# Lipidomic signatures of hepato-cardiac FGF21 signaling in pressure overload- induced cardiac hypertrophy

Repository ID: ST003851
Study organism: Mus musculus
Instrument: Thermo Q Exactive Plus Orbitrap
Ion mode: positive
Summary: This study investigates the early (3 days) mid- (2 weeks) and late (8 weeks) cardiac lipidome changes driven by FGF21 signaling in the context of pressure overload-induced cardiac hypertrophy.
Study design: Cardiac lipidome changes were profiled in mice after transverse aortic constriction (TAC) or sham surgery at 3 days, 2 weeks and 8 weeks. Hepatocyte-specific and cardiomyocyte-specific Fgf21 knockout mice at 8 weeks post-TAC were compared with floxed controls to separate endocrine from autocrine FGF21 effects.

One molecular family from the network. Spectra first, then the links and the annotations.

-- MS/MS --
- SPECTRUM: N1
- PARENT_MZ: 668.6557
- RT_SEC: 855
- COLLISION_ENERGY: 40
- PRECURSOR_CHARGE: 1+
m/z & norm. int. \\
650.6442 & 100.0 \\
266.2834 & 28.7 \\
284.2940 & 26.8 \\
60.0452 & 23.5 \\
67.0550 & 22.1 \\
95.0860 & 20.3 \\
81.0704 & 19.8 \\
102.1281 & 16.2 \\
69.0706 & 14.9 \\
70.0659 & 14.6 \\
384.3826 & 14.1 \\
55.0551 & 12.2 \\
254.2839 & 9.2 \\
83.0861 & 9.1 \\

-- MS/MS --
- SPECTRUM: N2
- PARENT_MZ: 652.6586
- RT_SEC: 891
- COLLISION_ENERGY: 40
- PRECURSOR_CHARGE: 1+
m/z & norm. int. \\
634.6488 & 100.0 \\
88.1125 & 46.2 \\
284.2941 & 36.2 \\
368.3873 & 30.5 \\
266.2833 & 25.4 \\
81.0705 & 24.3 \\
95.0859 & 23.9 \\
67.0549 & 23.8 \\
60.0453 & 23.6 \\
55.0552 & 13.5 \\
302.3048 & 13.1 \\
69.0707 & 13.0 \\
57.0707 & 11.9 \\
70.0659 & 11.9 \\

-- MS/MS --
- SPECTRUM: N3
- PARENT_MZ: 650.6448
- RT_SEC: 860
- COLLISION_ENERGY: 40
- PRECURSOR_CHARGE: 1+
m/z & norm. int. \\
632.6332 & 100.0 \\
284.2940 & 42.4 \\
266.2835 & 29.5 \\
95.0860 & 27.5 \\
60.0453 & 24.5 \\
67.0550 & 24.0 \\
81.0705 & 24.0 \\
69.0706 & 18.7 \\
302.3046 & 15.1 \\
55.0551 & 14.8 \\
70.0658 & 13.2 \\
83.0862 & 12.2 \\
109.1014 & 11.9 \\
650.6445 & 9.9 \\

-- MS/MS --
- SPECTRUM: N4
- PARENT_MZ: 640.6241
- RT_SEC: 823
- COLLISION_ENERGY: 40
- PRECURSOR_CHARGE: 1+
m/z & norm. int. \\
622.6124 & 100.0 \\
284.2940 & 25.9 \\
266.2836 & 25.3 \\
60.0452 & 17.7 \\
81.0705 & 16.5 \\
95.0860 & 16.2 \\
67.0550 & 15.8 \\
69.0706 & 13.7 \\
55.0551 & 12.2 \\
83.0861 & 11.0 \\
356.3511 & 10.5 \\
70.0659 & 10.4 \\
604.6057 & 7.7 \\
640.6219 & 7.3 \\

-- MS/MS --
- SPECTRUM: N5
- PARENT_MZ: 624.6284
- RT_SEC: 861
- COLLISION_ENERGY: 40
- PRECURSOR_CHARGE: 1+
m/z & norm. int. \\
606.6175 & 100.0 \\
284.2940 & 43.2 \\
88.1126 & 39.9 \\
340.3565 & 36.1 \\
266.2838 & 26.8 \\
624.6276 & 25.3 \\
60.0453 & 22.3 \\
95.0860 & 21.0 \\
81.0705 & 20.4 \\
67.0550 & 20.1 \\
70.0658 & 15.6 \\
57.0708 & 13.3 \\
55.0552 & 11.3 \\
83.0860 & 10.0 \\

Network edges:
N3 to N2: +2.0137, +H2
N2 to N1: +15.9971, +O
N5 to N2: +28.0301, +C2H4
N4 to N1: +28.0316, +C2H4

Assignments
N2: Level 3: C42H85NO3 | [M+H]+ | Cer 42:0;O2 or isomer.
N3: Likely formula C42H83NO3 ([M+H]+, ion C42H84NO3+).
N1: Likely formula C42H85NO4 ([M+H]+, ion C42H86NO4+).
N5: Tentative: Cer 40:0;O2 (C40H81NO3, [M+H]+).
N4: The ion is C40H82NO4+. Confidence 1.00.
